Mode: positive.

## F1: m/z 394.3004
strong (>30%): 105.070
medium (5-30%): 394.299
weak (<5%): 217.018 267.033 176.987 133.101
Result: No confident match or formula. tR 6.9 min.

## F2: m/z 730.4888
strong (>30%): 323.148 [C17H23O6+] 379.211 [C21H31O6+] 471.196 163.112 [C11H15O+]
medium (5-30%): 489.212 [C26H33O9+] 415.175 [C23H27O7+] 219.175 [C15H23O+] 83.049 [C5H7O+] 107.049 [C7H7O+] 583.327 527.271 149.060 [C9H9O2+] 184.073 [C9H12O4+•] 323.113 [C16H19O7+]
weak (<5%): 205.123 545.274 [C30H41O9+ (C12H27N lost)] 217.108 260.172
Result: C42H68NO9+; most likely C42H64O9 as [M+NH4]+. No structure assigned. Likely class: Benzene and substituted derivatives. (p = 0.91). tR 6.9 min.
Structure candidates for C42H64O9 [M+NH4]+, most likely first: CCC(=O)OCC(CO)(COC(=O)CCc1cc(C(C)(C)C)c(O)c(C(C)(C)C)c1)COC(=O)CCc1cc(C(C)(C)C)c(O)c(C(C)(C)C)c1 (in silico): 12%; CC(C)(C)c1cc(CCC(=O)OCC(CO)(COCC2CO2)COC(=O)CCc2cc(C(C)(C)C)c(O)c(C(C)(C)C)c2)cc(C(C)(C)C)c1O (in silico): 8%; none of these: 80%

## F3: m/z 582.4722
strong (>30%): 368.352 [C23H46NO2+] 311.294 [C20H39O2+] 582.473 [precursor]
medium (5-30%): 102.091 [C5H12NO+] 123.117 [C9H15+] 81.070 [C6H9+] 84.081 [C5H10N+] 115.039 [C5H7O3+]
weak (<5%): 394.369
Result: The ion is C34H64NO6+. (p = 0.93). tR 6.9 min.

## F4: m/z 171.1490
strong (>30%): 171.149 [precursor] 89.071 [C3H9N2O+ (C6H10 lost)]
medium (5-30%): 83.086 [C6H11+ (C3H8N2O lost)] 100.112 [C6H14N+ (C3H5NO lost)]
Result: C9H19N2O+; most likely C9H18N2O as [M+H]+. No structure assigned. (p = 0.97). tR 7.0 min.
Structure candidates for C9H18N2O [M+H]+, most likely first: 1-Cyclohexyl-3-ethylurea, CCNC(=O)NC1CCCCC1: 24%; 2-amino-N-cyclohexylpropanamide, CC(N)C(=O)NC1CCCCC1: 7%; none of these: 69%

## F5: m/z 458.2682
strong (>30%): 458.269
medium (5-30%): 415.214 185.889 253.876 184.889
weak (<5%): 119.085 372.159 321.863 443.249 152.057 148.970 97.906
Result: Unknown. tR 7.1 min.

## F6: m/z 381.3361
strong (>30%): 171.102 [C9H15O3+] 335.331 [C23H43O+ (CH2O2 lost)] 85.101 [C6H13+] 363.325 [C24H43O2+ (H2O lost)] 125.096 [C8H13O+] 109.101 [C8H13+] 289.289 [C21H37+ (C3H8O3 lost)] 95.086 [C7H11+] 121.101 [C9H13+] 99.080 [C6H11O+] 97.101 [C7H13+] 83.086 [C6H11+] 381.334 [precursor] 111.080 [C7H11O+] 107.085 [C8H11+] 81.070 [C6H9+]
medium (5-30%): 111.117 [C8H15+] 123.117 [C9H15+] 307.299 [C21H39O+ (C3H6O2 lost)] 153.091 [C9H13O2+] 135.117 [C10H15+] 167.107 [C10H15O2+] 143.070 [C7H11O3+] 345.316 [C24H41O+ (2 H2O lost)] 149.132 [C11H17+] 137.097 [C9H13O+] 93.070 [C7H9+] 163.148 [C12H19+]
Result: The ion is C24H45O3+. (p = 0.98). tR 7.1 min.

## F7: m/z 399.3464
strong (>30%): 171.102 [C9H15O3+] 125.096 [C8H13O+] 335.331 [C23H43O+ (CH2O2 + H2O lost)] 363.326 [C24H43O2+ (2 H2O lost)]
medium (5-30%): 85.101 [C6H13+] 289.289 [C21H37+ (C3H10O4 lost)] 95.085 [C7H11+] 109.101 [C8H13+] 83.086 [C6H11+] 371.023 121.101 [C9H13+] 111.080 [C7H11O+] 99.081 [C6H11O+] 381.337 [C24H45O3+ (H2O lost)] 81.070 [C6H9+] 307.299 [C21H39O+ (C3H8O3 lost)] 107.085 [C8H11+] 97.101 [C7H13+] 199.073 153.091 [C9H13O2+] 123.117 [C9H15+] 135.117 [C10H15+] 154.078 167.106 [C10H15O2+]
weak (<5%): 317.319 [C23H41+ (CH6O4 lost)] 299.162 111.117 [C8H15+] 177.165
Result: C24H47O4+; most likely C24H46O4 as [M+H]+. No structure assigned. (p = 0.94). tR 7.1 min.

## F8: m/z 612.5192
strong (>30%): 279.232 [C18H31O2+] 95.086 [C7H11+] 81.070 [C6H9+] 559.472 [C36H63O4+ (2 H2O + NH3 lost)] 577.483 [C36H65O5+ (H2O + NH3 lost)] 391.356 [C26H47O2+] 97.101 [C7H13+] 109.101 [C8H13+] 121.101 [C9H13+] 435.347 83.086 [C6H11+] 139.112 [C9H15O+] 405.372 [C27H49O2+]
medium (5-30%): 123.117 [C9H15+] 203.128 [C10H19O4+] 137.132 [C10H17+] 93.070 [C7H9+] 111.117 [C8H15+] 135.117 [C10H15+] 107.085 [C8H11+] 133.101 [C10H13+] 245.225 [C18H29+] 161.133 [C12H17+] 263.237 [C18H31O+] 147.117 [C11H15+] 149.133 [C11H17+] 277.216 [C18H29O2+] 151.148 [C11H19+]
Result: C36H70NO6+; most likely C36H66O6 as [M+NH4]+. No structure assigned. (p = 0.92). tR 7.2 min.

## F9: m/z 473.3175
strong (>30%): 361.193 [C21H30O3P+ (C8H16 lost)] 305.130 [C17H22O3P+ (C12H24 lost)] 417.255 [C25H38O3P+ (C4H8 lost)]
medium (5-30%): 249.067 [C13H14O3P+] 473.320 [precursor]
weak (<5%): 200.952
Result: C29H46O3P+; most likely C29H45O3P as [M+H]+. No structure assigned. Likely class: Benzene and substituted derivatives. (p = 0.92). tR 7.3 min.
Structure candidates for C29H45O3P [M+H]+, most likely first: CC(C)(C)c1ccc(OP(C)(=O)Oc2ccc(C(C)(C)C)cc2C(C)(C)C)c(C(C)(C)C)c1: 25%; bis(2,4-ditert-butylphenyl) methyl phosphite, COP(Oc1ccc(C(C)(C)C)cc1C(C)(C)C)Oc1ccc(C(C)(C)C)cc1C(C)(C)C: 14%; Cc1cc(C(C)(C)C)c(OP(O)Oc2ccc(C(C)(C)C)cc2C(C)(C)C)c(C(C)(C)C)c1: 11%; none of these: 50%

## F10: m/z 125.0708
strong (>30%): 125.071 [precursor]
medium (5-30%): 84.044 [C4H6NO+ (C2H3N lost)]
weak (<5%): 83.060 [C4H7N2+ (C2H2O lost)] 97.076
Result: The ion is C6H9N2O+. (p = 1.00). tR 7.4 min.

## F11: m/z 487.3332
strong (>30%): 375.209 [C22H32O3P+ (C8H16 lost)] 431.271 [C26H40O3P+ (C4H8 lost)] 319.145 [C18H24O3P+ (C12H24 lost)]
medium (5-30%): 263.083 [C14H16O3P+] 487.335 [precursor]
Result: C30H48O3P+; most likely C30H47O3P as [M+H]+. No structure assigned. Likely class: Benzene and substituted derivatives. (p = 0.98). tR 7.5 min.
Structure candidates for C30H47O3P [M+H]+, most likely first: CCP(=O)(Oc1ccc(C(C)(C)C)cc1C(C)(C)C)Oc1ccc(C(C)(C)C)cc1C(C)(C)C (in silico): 8%; bis(2,4-ditert-butyl-6-methylphenyl) hydrogen phosphite, Cc1cc(C(C)(C)C)cc(C(C)(C)C)c1OP(O)Oc1c(C)cc(C(C)(C)C)cc1C(C)(C)C: 6%; bis(2,4-ditert-butylphenyl) ethyl phosphite, CCOP(Oc1ccc(C(C)(C)C)cc1C(C)(C)C)Oc1ccc(C(C)(C)C)cc1C(C)(C)C: 4%; bis(2,6-ditert-butyl-4-methylphenyl) hydrogen phosphite, Cc1cc(C(C)(C)C)c(OP(O)Oc2c(C(C)(C)C)cc(C)cc2C(C)(C)C)c(C(C)(C)C)c1: 4%; none of these: 78%

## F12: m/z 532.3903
strong (>30%): 375.209 [C22H32O3P+ (C10H23N lost)] 487.339 431.273 [C26H40O3P+ (C6H15N lost)] 319.146 [C18H24O3P+]
medium (5-30%): 375.170 319.111 263.083 [C14H16O3P+]
weak (<5%): 89.085 226.764 118.985
Result: The ion is C32H55NO3P+. Likely class: Benzene and substituted derivatives. (p = 0.98). tR 7.5 min.

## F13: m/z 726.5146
strong (>30%): 183.102 [C10H15O3+] 143.070 [C7H11O3+] 355.248 [C20H35O5+] 709.489 [C40H69O10+ (NH3 lost)] 337.237 [C20H33O4+] 319.227 [C20H31O3+] 107.085 [C8H11+]
medium (5-30%): 195.174 [C13H23O+] 125.096 [C8H13O+] 125.060 [C7H9O2+] 241.143 [C13H21O4+] 121.101 [C9H13+] 95.086 [C7H11+] 109.101 [C8H13+] 691.479 [C40H67O9+ (H2O + NH3 lost)] 177.164 [C13H21+] 281.175 [C16H25O4+] 81.070 [C6H9+] 301.216 [C20H29O2+] 167.143 [C11H19O+] 171.102 [C9H15O3+] 149.133 [C11H17+] 137.096 [C9H13O+] 673.468 [C40H65O8+ (2 H2O + NH3 lost)] 165.091 [C10H13O2+] 137.132 [C10H17+] 97.065 [C6H9O+] 155.143 [C10H19O+]
Result: The ion is C40H72NO10+. (p = 0.98). tR 7.5 min.

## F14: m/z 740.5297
strong (>30%): 143.070 [C7H11O3+] 183.102 [C10H15O3+] 723.503 [C41H71O10+ (NH3 lost)] 355.247 [C20H35O5+] 369.264 [C21H37O5+] 337.238 [C20H33O4+] 95.086 [C7H11+] 121.101 [C9H13+] 351.253 [C21H35O4+]
medium (5-30%): 125.060 [C7H9O2+] 109.101 [C8H13+] 241.144 [C13H21O4+] 309.278 [C20H37O2+] 107.085 [C8H11+] 125.096 [C8H13O+] 81.070 [C6H9+] 139.112 [C9H15O+] 319.226 [C20H31O3+] 705.496 [C41H69O9+ (H2O + NH3 lost)] 97.065 [C6H9O+] 281.175 [C16H25O4+] 127.075 [C7H11O2+] 137.096 [C9H13O+] 177.164 [C13H21+] 149.133 [C11H17+] 195.175 [C13H23O+] 171.102 [C9H15O3+] 333.240
Result: C41H74NO10+; most likely C41H70O10 as [M+NH4]+. No structure assigned. (p = 0.99). tR 7.8 min.

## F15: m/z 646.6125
strong (>30%): 264.268 [C18H34N+]
medium (5-30%): 262.253 [C18H32N+] 282.279 [C18H36NO+] 628.603 [C42H78NO2+ (H2O lost)] 252.268 [C17H34N+]
weak (<5%): 82.065 [C5H8N+] 610.589 280.263
Result: Lipid: Cer 18:1;O2/24:2 (C42H79NO3, [M+H]+). tR 7.8 min.

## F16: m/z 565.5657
strong (>30%): 282.279 [C18H36NO+] 310.310 [C20H40NO+]
medium (5-30%): 281.295 [C18H37N2+] 309.326 [C20H41N2+] 299.305 [C18H39N2O+] 327.337 [C20H43N2O+] 565.566 [precursor]
Result: The ion is C36H73N2O2+. Likely class: Fatty Acyls. (p = 1.00). tR 8.0 min.

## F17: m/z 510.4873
strong (>30%): 236.237 [C16H30N+] 264.268 [C18H34N+]
medium (5-30%): 254.247 [C16H32NO+] 492.477 [C32H62NO2+ (H2O lost)] 224.237 [C15H30N+] 282.278 [C18H36NO+] 82.065 [C5H8N+] 252.268 [C17H34N+]
Result: Lipid: Cer 32:1;O2 (C32H63NO3, [M+H]+). Sum composition; the individual chains are not resolved. tR 8.0 min.

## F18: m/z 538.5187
strong (>30%): 264.268 [C18H34N+]
medium (5-30%): 282.279 [C18H36NO+] 252.268 [C17H34N+]
weak (<5%): 520.509 [C34H66NO2+ (H2O lost)] 82.065
Result: Head-group and chain ions give ceramide: Cer 18:1;O2/16:0, C34H67NO3, [M+H]+. tR 8.5 min.

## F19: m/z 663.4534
strong (>30%): 495.266 [C30H40O4P+ (C12H24 lost)] 439.203 [C26H32O4P+] 551.328 [C34H48O4P+ (C8H16 lost)] 383.141 [C22H24O4P+]
medium (5-30%): 607.391 [C38H56O4P+ (C4H8 lost)] 327.078 663.454 [precursor]
Result: Level 2: Tris(2,4-di-tert-butylphenyl)phosphate | C42H63O4P | [M+H]+ | CC(C)(C)c1ccc(OP(=O)(Oc2ccc(C(C)(C)C)cc2C(C)(C)C)Oc2ccc(C(C)(C)C)cc2C(C)(C)C)c(C(C)(C)C)c1 A positional isomer or stereoisomer could give the same spectrum. (Organic phosphoric acids and derivatives). tR 8.6 min.

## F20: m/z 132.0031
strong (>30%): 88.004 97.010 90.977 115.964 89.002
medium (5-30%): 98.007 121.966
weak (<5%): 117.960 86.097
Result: No confident match or formula. tR 9.1 min.

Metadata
Source: Homo sapiens
MS platform: Q Exactive
Extract: methanol-water (1:1)
Material: tooth powder
Clinical group: no disease reported
Method: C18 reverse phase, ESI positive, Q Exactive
Title: phase2 1000 teeth
MassIVE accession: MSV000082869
